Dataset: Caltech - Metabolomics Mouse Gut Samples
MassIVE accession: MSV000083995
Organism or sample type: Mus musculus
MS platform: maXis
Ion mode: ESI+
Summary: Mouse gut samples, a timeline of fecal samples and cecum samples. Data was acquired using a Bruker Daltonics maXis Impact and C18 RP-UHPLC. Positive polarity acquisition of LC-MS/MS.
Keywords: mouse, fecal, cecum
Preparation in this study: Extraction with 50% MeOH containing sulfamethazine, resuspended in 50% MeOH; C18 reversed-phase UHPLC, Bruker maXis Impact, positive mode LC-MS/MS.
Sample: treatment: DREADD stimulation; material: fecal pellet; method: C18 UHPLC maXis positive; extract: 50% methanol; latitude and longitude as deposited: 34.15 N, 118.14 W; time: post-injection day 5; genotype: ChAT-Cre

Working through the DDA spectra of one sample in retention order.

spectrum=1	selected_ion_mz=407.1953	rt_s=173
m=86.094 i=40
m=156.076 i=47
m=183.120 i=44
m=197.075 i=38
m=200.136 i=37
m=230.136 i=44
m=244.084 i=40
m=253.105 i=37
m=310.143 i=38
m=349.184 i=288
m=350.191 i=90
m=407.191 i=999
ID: Unknown.

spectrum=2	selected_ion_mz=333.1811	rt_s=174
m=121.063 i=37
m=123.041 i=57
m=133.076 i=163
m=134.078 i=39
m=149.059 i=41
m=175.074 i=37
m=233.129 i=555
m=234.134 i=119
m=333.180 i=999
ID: Unassigned.

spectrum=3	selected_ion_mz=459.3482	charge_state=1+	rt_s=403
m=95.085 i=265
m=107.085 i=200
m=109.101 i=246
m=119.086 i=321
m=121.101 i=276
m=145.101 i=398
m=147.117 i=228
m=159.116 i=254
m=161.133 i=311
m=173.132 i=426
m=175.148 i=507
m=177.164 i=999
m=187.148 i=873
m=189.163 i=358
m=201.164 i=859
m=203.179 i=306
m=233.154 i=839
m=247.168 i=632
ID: C29H47O4+; most likely C29H46O4 as [M+H]+. No structure assigned. Confidence 0.99.
Peaks: m/z 95.085 C7H11+; m/z 107.085 C8H11+; m/z 109.101 C8H13+; m/z 119.086 C9H11+; m/z 121.101 C9H13+; m/z 145.101 C11H13+; m/z 147.117 C11H15+; m/z 159.116 C12H15+; m/z 173.132 C13H17+; m/z 175.148 C13H19+; m/z 177.164 C13H21+; m/z 187.148 C14H19+; m/z 189.163 C14H21+; m/z 201.164 C15H21+; m/z 203.179 C15H23+; m/z 247.168 C16H23O2+
